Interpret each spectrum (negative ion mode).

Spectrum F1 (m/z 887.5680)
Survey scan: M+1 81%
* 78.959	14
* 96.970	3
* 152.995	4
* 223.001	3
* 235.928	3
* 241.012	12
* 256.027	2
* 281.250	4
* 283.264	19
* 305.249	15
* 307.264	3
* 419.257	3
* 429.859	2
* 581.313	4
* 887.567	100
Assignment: phosphatidylinositol; PI 18:0_20:3; C47H85O13P; [M-H]-. It comes off at 162 s. Energy setting: 30.
Annotated peaks: 887.567: precursor; 307.264: C20H35O2-; 305.249: C20H33O2-; 283.264: C18H35O2-; 281.250: C18H33O2-; 223.001: C6H8O7P-; 152.995: C3H6O5P-; 96.970: H2O4P-; 78.959: O3P-

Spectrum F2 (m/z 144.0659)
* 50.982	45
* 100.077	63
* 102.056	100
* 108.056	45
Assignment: Composition C6H10NO3-; not identified further. Likely class: Carboxylic acids and derivatives. Possibly formed in the source. It comes off at 280 s. Energy setting: 30.
Annotated peaks: 102.056: C4H8NO2- (loss of C2H2O); 100.077: C5H10NO- (loss of CO2)

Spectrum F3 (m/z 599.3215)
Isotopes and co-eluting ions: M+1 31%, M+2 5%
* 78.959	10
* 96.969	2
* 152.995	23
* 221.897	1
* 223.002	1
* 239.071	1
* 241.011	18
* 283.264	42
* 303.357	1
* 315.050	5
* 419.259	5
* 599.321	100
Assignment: Level 3: LPI 18:0 | C27H53O12P | [M-H]-. It comes off at 284 s. Energy setting: 30.
Annotated peaks: 599.321: precursor; 419.259: C21H40O6P-; 283.264: C18H35O2-; 152.995: C3H6O5P-; 96.969: H2O4P-; 78.959: O3P-

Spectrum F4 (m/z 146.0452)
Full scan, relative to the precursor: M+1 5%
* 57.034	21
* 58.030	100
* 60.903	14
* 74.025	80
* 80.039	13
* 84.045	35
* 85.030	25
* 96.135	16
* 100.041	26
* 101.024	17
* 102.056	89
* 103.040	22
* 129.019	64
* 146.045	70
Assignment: Composition C5H8NO4-; not identified further. Possibly formed in the source. It comes off at 265 s. Energy setting: 30.
Annotated peaks: 146.045: precursor; 129.019: C5H5O4- (loss of NH3); 103.040: C4H7O3- (loss of HNCO); 102.056: C4H8NO2- (loss of CO2); 101.024: C4H5O3- (loss of CH3NO); 100.041: C4H6NO2- (loss of CH2O2); 85.030: C4H5O2- (loss of CH3NO2); 84.045: C4H6NO- (loss of CH2O3); 74.025: C2H4NO2- (loss of C3H4O2); 58.030: C2H4NO- (loss of C3H4O3); 57.034: C3H5O- (loss of C2H3NO3)

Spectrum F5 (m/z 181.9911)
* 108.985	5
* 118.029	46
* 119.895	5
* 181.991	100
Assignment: C7H4NO3S-; most likely C7H5NO3S as [M-H]-. No structure assigned. It comes off at 292 s. Energy setting: 30.
Annotated peaks: 181.991: precursor; 118.029: C7H4NO- (loss of O2S)
Ranked candidates for C7H5NO3S [M-H]-: Saccharin, O=C1NS(=O)(=O)c2ccccc21, p=27%; none of these, p=73%

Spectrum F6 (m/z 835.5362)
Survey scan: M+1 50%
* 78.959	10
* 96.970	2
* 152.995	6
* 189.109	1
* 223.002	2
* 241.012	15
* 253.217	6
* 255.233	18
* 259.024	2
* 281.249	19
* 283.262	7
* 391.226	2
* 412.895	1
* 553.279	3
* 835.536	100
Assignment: Lipid: PI 34:1 (C43H81O13P, [M-H]-). Sum composition; the individual chains are not resolved. It comes off at 166 s. Energy setting: 30.
Annotated peaks: 835.536: precursor; 553.279: C25H46O11P-; 283.262: C18H35O2-; 281.249: C18H33O2-; 255.233: C16H31O2-; 253.217: C16H29O2-; 152.995: C3H6O5P-; 96.970: H2O4P-; 78.959: O3P-

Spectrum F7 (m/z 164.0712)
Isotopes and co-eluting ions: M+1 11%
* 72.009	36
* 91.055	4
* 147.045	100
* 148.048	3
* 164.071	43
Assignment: [M-H]- of C9H11NO2: Phenylalanine, NC(Cc1ccccc1)C(=O)O. Likely class: Carboxylic acids and derivatives. It comes off at 291 s. Energy setting: 30.
Annotated peaks: 164.071: precursor; 147.045: C9H7O2- (loss of NH3); 72.009: C2H2NO2- (loss of C7H8)
Ranked candidates for C9H11NO2 [M-H]-: Phenylalanine, NC(Cc1ccccc1)C(=O)O, p=97%; none of these, p=3%

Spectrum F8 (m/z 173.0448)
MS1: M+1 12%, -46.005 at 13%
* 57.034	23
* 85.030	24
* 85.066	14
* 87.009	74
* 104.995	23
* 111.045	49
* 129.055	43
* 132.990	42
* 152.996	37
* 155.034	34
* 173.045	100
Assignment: Composition C7H9O5-; not identified further. It comes off at 143 s. Energy setting: 30.
Annotated peaks: 173.045: precursor; 155.034: C7H7O4- (loss of H2O); 129.055: C6H9O3- (loss of CO2); 111.045: C6H7O2- (loss of CH2O3); 87.009: C3H3O3- (loss of C4H6O2); 85.066: C5H9O- (loss of C2O4); 85.030: C4H5O2- (loss of C3H4O3); 57.034: C3H5O-

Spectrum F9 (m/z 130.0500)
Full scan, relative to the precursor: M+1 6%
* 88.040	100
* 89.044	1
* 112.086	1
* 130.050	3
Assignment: Composition C5H8NO3-; not identified further. It comes off at 165 s. Energy setting: 30.
Annotated peaks: 130.050: precursor; 88.040: C3H6NO2- (loss of C2H2O)

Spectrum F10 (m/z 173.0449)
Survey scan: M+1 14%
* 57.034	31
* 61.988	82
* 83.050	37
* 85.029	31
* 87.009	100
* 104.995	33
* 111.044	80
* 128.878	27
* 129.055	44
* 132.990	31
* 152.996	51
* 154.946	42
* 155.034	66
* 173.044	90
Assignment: Composition C7H9O5-; not identified further. It comes off at 218 s. Energy setting: 30.
Annotated peaks: 173.044: precursor; 155.034: C7H7O4- (loss of H2O); 129.055: C6H9O3- (loss of CO2); 111.044: C6H7O2- (loss of CH2O3); 87.009: C3H3O3- (loss of C4H6O2); 85.029: C4H5O2- (loss of C3H4O3); 83.050: C5H7O- (loss of C2H2O4); 57.034: C3H5O-

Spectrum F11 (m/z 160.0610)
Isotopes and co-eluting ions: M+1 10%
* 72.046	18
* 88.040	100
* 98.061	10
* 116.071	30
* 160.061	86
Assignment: Composition C6H10NO4-; not identified further. Likely class: Carboxylic acids and derivatives. It comes off at 181 s. Energy setting: 30.
Annotated peaks: 160.061: precursor; 116.071: C5H10NO2- (loss of CO2); 98.061: C5H8NO- (loss of CH2O3); 88.040: C3H6NO2- (loss of C3H4O2); 72.046: C3H6NO- (loss of C3H4O3)

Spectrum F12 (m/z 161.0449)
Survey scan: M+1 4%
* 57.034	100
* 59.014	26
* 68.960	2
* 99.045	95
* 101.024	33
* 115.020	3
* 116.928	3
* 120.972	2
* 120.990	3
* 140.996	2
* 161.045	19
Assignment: Composition C6H9O5-; not identified further. Likely class: Fatty Acyls. It comes off at 159 s. Energy setting: 30.
Annotated peaks: 161.045: precursor; 101.024: C4H5O3- (loss of C2H4O2); 99.045: C5H7O2- (loss of CH2O3); 59.014: C2H3O2-; 57.034: C3H5O-

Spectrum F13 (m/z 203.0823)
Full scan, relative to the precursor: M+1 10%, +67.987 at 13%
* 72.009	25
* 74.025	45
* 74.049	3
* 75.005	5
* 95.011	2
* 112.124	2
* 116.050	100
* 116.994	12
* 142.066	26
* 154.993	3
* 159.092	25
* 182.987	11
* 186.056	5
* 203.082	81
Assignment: Putatively Tryptophan (C11H12N2O2, [M-H]-): NC(Cc1c[nH]c2ccccc12)C(=O)O Isomers are not excluded. Class: Organoheterocyclic compounds > Indoles and derivatives. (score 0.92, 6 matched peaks). It comes off at 286 s. Energy setting: 30.
Annotated peaks: 203.082: precursor; 186.056: C11H8NO2- (loss of NH3); 159.092: C10H11N2- (loss of CO2); 142.066: C10H8N- (loss of CH3NO2); 116.050: C8H6N- (*c1c[nH]c2ccccc12); 74.025: C2H4NO2- glycinate; 72.009: C2H2NO2-

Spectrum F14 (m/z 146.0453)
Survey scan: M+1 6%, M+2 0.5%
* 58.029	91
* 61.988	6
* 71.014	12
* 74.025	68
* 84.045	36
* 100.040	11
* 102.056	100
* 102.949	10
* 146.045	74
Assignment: Composition C5H8NO4-; not identified further. Likely class: Carboxylic acids and derivatives. It comes off at 241 s. Energy setting: 30.
Annotated peaks: 146.045: precursor; 102.056: C4H8NO2- (loss of CO2); 100.040: C4H6NO2- (loss of CH2O2); 84.045: C4H6NO- (loss of CH2O3); 74.025: C2H4NO2- (loss of C3H4O2); 71.014: C3H3O2- (loss of C2H5NO2); 58.029: C2H4NO- (loss of C3H4O3)

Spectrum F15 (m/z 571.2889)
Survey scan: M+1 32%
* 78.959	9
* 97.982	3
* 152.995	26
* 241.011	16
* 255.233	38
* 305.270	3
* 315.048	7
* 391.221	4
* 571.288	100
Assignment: lysophosphatidylinositol; LPI 16:0; C25H49O12P; [M-H]-. It comes off at 289 s. Energy setting: 30.
Annotated peaks: 571.288: precursor; 391.221: C19H36O6P-; 315.048: C9H16O10P-; 305.270: C17H37O4-; 255.233: C16H31O2-; 152.995: C3H6O5P-; 78.959: O3P-

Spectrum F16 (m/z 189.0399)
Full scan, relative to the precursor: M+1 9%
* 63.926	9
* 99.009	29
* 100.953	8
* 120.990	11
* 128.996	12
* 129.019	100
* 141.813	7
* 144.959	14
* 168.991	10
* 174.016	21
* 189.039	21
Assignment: Composition C7H9O6-; not identified further. It comes off at 250 s. Energy setting: 30.
Annotated peaks: 189.039: precursor; 129.019: C5H5O4- (loss of C2H4O2); 99.009: C4H3O3- (loss of C3H6O3)

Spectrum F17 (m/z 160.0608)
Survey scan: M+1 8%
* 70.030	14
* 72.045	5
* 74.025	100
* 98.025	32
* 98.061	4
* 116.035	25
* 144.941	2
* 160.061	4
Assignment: Level 2: C6H11NO4 | [M-H]- | CC(O)=NC(C(=O)O)C(C)O. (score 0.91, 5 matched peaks). It comes off at 256 s. Energy setting: 30.
Annotated peaks: 160.061: precursor; 116.035: C4H6NO3- (loss of C2H4O); 98.025: C4H4NO2- (loss of C2H6O2); 74.025: C2H4NO2- glycinate; 72.045: C3H6NO- (loss of C3H4O3); 70.030: C3H4NO- (loss of C3H6O3)

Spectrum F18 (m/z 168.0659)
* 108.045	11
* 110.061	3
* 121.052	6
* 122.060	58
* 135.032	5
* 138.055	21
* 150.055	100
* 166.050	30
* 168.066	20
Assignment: C8H11NO3, seen as [M-H]-. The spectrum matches pyridoxine, Cc1ncc(CO)c(CO)c1O (MSI level 2). Class: Pyridines and derivatives. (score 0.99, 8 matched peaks). It comes off at 154 s. Energy setting: 30.
Annotated peaks: 168.066: precursor; 150.055: C8H8NO2- (loss of H2O); 138.055: C7H8NO2- (loss of CH2O); 122.060: C7H8NO- (loss of CH2O2); 110.061: C6H8NO- (loss of C2H2O2); 108.045: C6H6NO- (loss of C2H4O2)

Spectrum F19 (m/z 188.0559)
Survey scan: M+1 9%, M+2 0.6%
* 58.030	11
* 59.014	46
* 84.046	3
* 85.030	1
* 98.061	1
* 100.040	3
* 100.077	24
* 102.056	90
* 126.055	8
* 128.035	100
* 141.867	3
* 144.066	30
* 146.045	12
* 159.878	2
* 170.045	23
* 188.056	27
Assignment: Putatively N-acetyl-dl-glutamic acid (C7H11NO5, [M-H]-): CC(O)=NC(CCC(=O)O)C(=O)O Stereochemistry is not determined. Compound class: Carboxylic acids and derivatives. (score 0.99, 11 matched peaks). It comes off at 281 s. Energy setting: 30.
Annotated peaks: 188.056: precursor; 170.045: C7H8NO4- (loss of H2O); 146.045: C5H8NO4- (loss of C2H2O); 144.066: C6H10NO3- (loss of CO2); 128.035: C5H6NO3- (*CC(N=C(C)O)C(=O)O); 126.055: C6H8NO2- (loss of CH2O3); 102.056: C4H8NO2- (loss of C3H2O3); 100.077: C5H10NO- (loss of C2O4); 100.040: C4H6NO2- (loss of C3H4O3); 84.046: C4H6NO-; 59.014: C2H3O2- acetate or sugar cross-ring ion; 58.030: C2H4NO-

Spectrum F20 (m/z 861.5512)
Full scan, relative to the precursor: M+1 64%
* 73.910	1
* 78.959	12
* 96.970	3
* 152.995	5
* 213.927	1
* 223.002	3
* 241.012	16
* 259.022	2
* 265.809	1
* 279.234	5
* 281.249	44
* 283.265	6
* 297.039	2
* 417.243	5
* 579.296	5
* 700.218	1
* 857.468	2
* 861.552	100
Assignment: Lipid: PI 18:1_18:1 (C45H83O13P, [M-H]-). Double-bond positions are not determined. It comes off at 160 s. Energy setting: 30.
Annotated peaks: 861.552: precursor; 283.265: C18H35O2-; 281.249: C18H33O2-; 279.234: C18H31O2-; 152.995: C3H6O5P-; 96.970: H2O4P-; 78.959: O3P-

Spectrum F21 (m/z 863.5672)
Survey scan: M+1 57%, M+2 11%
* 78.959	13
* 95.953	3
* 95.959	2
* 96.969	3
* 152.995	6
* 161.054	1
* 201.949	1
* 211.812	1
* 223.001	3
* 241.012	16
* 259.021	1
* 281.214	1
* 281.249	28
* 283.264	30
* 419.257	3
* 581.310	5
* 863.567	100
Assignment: Level 3: PI 18:0_18:1 | C45H85O13P | [M-H]-. It comes off at 169 s. Energy setting: 30.
Annotated peaks: 863.567: precursor; 581.310: C27H50O11P-; 283.264: C18H35O2-; 281.249: C18H33O2-; 223.001: C6H8O7P-; 152.995: C3H6O5P-; 96.969: H2O4P-; 78.959: O3P-

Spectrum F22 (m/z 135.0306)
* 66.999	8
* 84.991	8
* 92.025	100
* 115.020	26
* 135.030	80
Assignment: Composition C5H3N4O-; not identified further. It comes off at 184 s. Energy setting: 30.
Annotated peaks: 135.030: precursor; 92.025: C4H2N3- (loss of HNCO)

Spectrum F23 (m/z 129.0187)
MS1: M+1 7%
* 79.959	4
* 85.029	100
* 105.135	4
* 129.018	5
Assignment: C5H5O4-; most likely C5H6O4 as [M-H]-. No structure assigned. It comes off at 160 s. Energy setting: 30.
Annotated peaks: 129.018: precursor; 85.029: C4H5O2- (loss of CO2)
Ranked candidates for C5H6O4 [M-H]-: Itaconic acid, C=C(CC(=O)O)C(=O)O, p=30%; Citraconic acid, CC(=CC(=O)O)C(=O)O, p=9%; none of these, p=61%

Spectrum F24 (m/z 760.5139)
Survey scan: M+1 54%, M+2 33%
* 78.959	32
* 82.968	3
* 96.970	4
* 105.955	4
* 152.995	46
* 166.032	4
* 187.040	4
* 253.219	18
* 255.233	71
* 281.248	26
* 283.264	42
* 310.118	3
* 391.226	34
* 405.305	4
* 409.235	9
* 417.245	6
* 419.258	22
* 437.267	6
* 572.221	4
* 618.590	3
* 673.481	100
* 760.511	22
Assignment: phosphatidylserine; PS 34:1; C40H76NO10P; [M-H]-. Sum composition; the individual chains are not resolved. It comes off at 148 s. Energy setting: 30.
Annotated peaks: 760.511: precursor; 437.267: C21H42O7P-; 419.258: C21H40O6P-; 283.264: C18H35O2-; 281.248: C18H33O2-; 255.233: C16H31O2-; 187.040: C11H7O3-; 152.995: C3H6O5P-; 96.970: H2O4P-; 78.959: O3P-

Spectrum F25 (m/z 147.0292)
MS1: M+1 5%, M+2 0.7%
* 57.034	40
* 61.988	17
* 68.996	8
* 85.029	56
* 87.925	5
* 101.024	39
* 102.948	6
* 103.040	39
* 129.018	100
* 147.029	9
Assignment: Composition C5H7O5-; not identified further. Likely class: Hydroxy acids and derivatives. It comes off at 287 s. Energy setting: 30.
Annotated peaks: 147.029: precursor; 129.018: C5H5O4- (loss of H2O); 103.040: C4H7O3- (loss of CO2); 101.024: C4H5O3- (loss of CH2O2); 85.029: C4H5O2- (loss of CH2O3); 57.034: C3H5O- (loss of C2H2O4)

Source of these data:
Mass spectrometer: Thermo Q Exactive HF hybrid Orbitrap
Sample: run type: pooled QC; material: HEK cells; chromatography: HILIC; XBridge BEH Amide (100 x 2.1mm,2.5um)
Data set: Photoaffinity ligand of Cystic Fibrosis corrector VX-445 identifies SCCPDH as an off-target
